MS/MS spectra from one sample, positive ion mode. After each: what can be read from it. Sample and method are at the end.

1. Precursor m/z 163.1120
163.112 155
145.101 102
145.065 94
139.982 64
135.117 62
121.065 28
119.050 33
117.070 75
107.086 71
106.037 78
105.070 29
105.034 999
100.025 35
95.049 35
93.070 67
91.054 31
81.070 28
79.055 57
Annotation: The ion is C11H15O+. (p = 1.00). Elutes at 2.7 min.
Peaks: 163.112: C11H15O+ (precursor) | 145.101: C11H13+ | 135.117: C10H15+ | 117.070: C9H9+ | 107.086: C8H11+ | 105.034: C7H5O+ | 93.070: C7H9+ | 79.055: C6H7+

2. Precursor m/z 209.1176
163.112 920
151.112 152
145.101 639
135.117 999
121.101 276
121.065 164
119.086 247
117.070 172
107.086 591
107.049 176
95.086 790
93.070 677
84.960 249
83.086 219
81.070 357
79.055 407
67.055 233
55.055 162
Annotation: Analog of Dihydroactinidiolide (CC1(C)CCCC2(C)OC(=O)C=C12); mass difference +27.9949, +CO. So [M+H]+ of C12H16O3. The formula is firmer than the structure. Elutes at 2.7 min.
Peaks: 163.112: C11H15O+ | 145.101: C11H13+ | 135.117: C10H15+ | 121.101: C9H13+ | 121.065: C8H9O+ | 119.086: C9H11+ | 117.070: C9H9+ | 107.086: C8H11+ | 107.049: C7H7O+ | 95.086: C7H11+ | 93.070: C7H9+ | 81.070: C6H9+ | 79.055: C6H7+ | 67.055: C5H7+ | 55.055: C4H7+

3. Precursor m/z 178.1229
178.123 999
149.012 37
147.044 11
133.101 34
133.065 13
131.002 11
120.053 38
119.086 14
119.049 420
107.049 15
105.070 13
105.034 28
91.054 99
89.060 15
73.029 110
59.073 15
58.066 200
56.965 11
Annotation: The ion is C11H16NO+. (p = 1.00). Elutes at 2.7 min.
Peaks: 178.123: C11H16NO+ (precursor) | 133.101: C10H13+ | 119.049: C8H7O+ | 105.034: C7H5O+ | 91.054: C7H7+ | 58.066: C3H8N+
Candidates for C11H16NO [M]+, with the chance of each: (2-formylphenyl)methyl-trimethylazanium, C[N+](C)(C)Cc1ccccc1C=O, p=16% | trimethyl(phenacyl)azanium, C[N+](C)(C)CC(=O)c1ccccc1, p=9% | (3-formylphenyl)methyl-trimethylazanium, C[N+](C)(C)Cc1cccc(C=O)c1, p=6% | none of these, p=69%

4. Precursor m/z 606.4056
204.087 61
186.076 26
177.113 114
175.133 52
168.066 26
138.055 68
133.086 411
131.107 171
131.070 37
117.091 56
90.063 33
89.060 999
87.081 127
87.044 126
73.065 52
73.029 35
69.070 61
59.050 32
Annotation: Likely formula C27H56O13 ([M+NH4]+, ion C27H60NO13+). (p = 0.97). Elutes at 2.6 min.
Peaks: 204.087: C8H14NO5+ | 177.113: C8H17O4+ | 175.133: C9H19O3+ | 133.086: C6H13O3+ | 131.107: C7H15O2+ | 117.091: C6H13O2+ | 89.060: C4H9O2+ | 87.081: C5H11O+ | 87.044: C4H7O2+ | 73.065: C4H9O+ | 69.070: C5H9+
Candidates for C27H56O13 [M+NH4]+, with the chance of each: CCCOCCOCCOCCOCCOCCOCCOCCOCCOCCOCCOCCOCCO, p=28% | CC(C)OCCOCCOCCOCCOCCOCCOCCOCCOCCOCCOCCOCCO, p=24% | none of these, p=48%

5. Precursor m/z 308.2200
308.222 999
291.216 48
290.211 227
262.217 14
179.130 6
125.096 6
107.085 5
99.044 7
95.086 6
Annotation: Likely formula C18H29NO3 ([M+H]+, ion C18H30NO3+). (p = 0.99). Elutes at 2.7 min.
Peaks: 308.222: C18H30NO3+ (precursor) | 290.211: C18H28NO2+ | 262.217: C17H28NO+
Candidates for C18H29NO3 [M+H]+, with the chance of each: 1-hydroxy-12-(5-hydroxy-6-methylpyridin-2-yl)dodecan-6-one, Cc1nc(CCCCCCC(=O)CCCCCO)ccc1O, p=6% | 12-(4-hydroxyanilino)dodecanoic acid, O=C(O)CCCCCCCCCCCNc1ccc(O)cc1, p=4% | O=C(O)CC1(CN2CC3(CCCCC3)CC2=O)CCCCC1, p=3% | none of these, p=87%

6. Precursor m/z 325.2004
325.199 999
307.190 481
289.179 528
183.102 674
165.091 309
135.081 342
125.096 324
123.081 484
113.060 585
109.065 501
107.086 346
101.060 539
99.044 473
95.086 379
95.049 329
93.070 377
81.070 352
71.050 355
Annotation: Likely formula C18H28O5 ([M+H]+, ion C18H29O5+). (p = 0.75). Elutes at 2.7 min.
Peaks: 325.199: C18H29O5+ (precursor) | 307.190: C18H27O4+ | 289.179: C18H25O3+ | 183.102: C10H15O3+ | 165.091: C10H13O2+ | 135.081: C9H11O+ | 125.096: C8H13O+ | 123.081: C8H11O+ | 113.060: C6H9O2+ | 109.065: C7H9O+ | 107.086: C8H11+ | 101.060: C5H9O2+ | 99.044: C5H7O2+ | 95.086: C7H11+ | 95.049: C6H7O+ | 93.070: C7H9+ | 81.070: C6H9+ | 71.050: C4H7O+
Candidates for C18H28O5 [M+H]+, with the chance of each: CC12CC3OCCCC3OC1CC1OC3CCCOC3CC1O2, p=8% | CC12CC3OC4CCCOC4CC3OC1CC1OCCCC1O2, p=5% | none of these, p=87%

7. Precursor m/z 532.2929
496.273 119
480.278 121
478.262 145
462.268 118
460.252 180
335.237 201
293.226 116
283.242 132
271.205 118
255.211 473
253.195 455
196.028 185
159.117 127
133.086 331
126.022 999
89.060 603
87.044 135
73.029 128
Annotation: Likely formula C26H45NO8S ([M+H]+, ion C26H46NO8S+). Class: Steroids and steroid derivatives. (p = 0.97). Elutes at 2.6 min.
Peaks: 496.273: C26H42NO6S+ | 478.262: C26H40NO5S+ | 460.252: C26H38NO4S+ | 335.237: C24H31O+ | 283.242: C21H31+ | 271.205: C19H27O+ | 255.211: C19H27+ | 253.195: C19H25+ | 196.028: C5H10NO5S+ | 159.117: C12H15+ | 133.086: C6H13O3+ | 126.022: C2H8NO3S+ | 89.060: C4H9O2+ | 87.044: C4H7O2+ | 73.029: C3H5O2+

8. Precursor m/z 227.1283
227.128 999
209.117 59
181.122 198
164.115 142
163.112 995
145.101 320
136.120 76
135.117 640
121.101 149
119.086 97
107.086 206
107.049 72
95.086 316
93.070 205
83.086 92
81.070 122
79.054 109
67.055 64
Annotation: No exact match. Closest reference: Dodecanedioic acid, O=C(O)CCCCCCCCCCC(=O)O ([M+H]+ 231.1591), shifted by -4.0313 (-H4). Ion C12H19O4+, neutral C12H18O4. The scaffold is a hypothesis. Elutes at 2.7 min.
Peaks: 227.128: C12H19O4+ (precursor) | 209.117: C12H17O3+ | 181.122: C11H17O2+ | 163.112: C11H15O+ | 145.101: C11H13+ | 135.117: C10H15+ | 121.101: C9H13+ | 119.086: C9H11+ | 107.086: C8H11+ | 107.049: C7H7O+ | 95.086: C7H11+ | 93.070: C7H9+ | 83.086: C6H11+ | 81.070: C6H9+ | 79.054: C6H7+ | 67.055: C5H7+

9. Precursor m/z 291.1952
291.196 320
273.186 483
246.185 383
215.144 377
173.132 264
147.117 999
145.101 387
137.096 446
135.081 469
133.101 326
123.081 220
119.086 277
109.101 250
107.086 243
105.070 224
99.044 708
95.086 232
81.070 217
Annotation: The ion is C18H27O3+. (p = 1.00). Elutes at 2.6 min.
Peaks: 291.196: C18H27O3+ (precursor) | 273.186: C18H25O2+ | 215.144: C15H19O+ | 173.132: C13H17+ | 147.117: C11H15+ | 145.101: C11H13+ | 137.096: C9H13O+ | 135.081: C9H11O+ | 133.101: C10H13+ | 123.081: C8H11O+ | 119.086: C9H11+ | 109.101: C8H13+ | 107.086: C8H11+ | 105.070: C8H9+ | 99.044: C5H7O2+ | 95.086: C7H11+ | 81.070: C6H9+

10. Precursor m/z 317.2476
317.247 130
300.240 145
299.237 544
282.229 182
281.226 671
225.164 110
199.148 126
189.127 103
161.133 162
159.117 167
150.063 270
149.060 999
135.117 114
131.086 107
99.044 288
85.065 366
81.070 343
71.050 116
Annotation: Likely formula C21H32O2 ([M+H]+, ion C21H33O2+). (p = 0.93). Elutes at 2.6 min.
Peaks: 317.247: C21H33O2+ (precursor) | 299.237: C21H31O+ | 281.226: C21H29+ | 199.148: C15H19+ | 189.127: C13H17O+ | 161.133: C12H17+ | 159.117: C12H15+ | 149.060: C9H9O2+ | 135.117: C10H15+ | 131.086: C10H11+ | 99.044: C5H7O2+ | 85.065: C5H9O+ | 81.070: C6H9+ | 71.050: C4H7O+
Candidates for C21H32O2 [M+H]+, with the chance of each: 5beta-pregnan-3,20-dione, CC(=O)C1CCC2C3CCC4CC(=O)CCC4(C)C3CCC12C, p=29% | none of these, p=71%

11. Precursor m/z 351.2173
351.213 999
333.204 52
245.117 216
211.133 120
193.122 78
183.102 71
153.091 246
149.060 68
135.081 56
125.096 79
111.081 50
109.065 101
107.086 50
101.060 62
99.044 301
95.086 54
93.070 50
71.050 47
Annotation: Unassigned. Elutes at 2.6 min.

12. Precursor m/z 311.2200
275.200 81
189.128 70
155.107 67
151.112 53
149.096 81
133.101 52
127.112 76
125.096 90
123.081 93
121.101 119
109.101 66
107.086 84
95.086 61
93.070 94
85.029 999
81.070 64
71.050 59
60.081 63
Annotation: The ion is C18H31O4+. (p = 0.99). Elutes at 2.7 min.
Peaks: 275.200: C18H27O2+ | 155.107: C9H15O2+ | 151.112: C10H15O+ | 149.096: C10H13O+ | 133.101: C10H13+ | 127.112: C8H15O+ | 125.096: C8H13O+ | 123.081: C8H11O+ | 121.101: C9H13+ | 109.101: C8H13+ | 107.086: C8H11+ | 95.086: C7H11+ | 93.070: C7H9+ | 85.029: C4H5O2+ | 81.070: C6H9+ | 71.050: C4H7O+

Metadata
Source: Homo sapiens
MS platform: Q Exactive
Method: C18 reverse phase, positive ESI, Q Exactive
Material: feces
Time: day 6
Extract: ethanol-water (9:1)
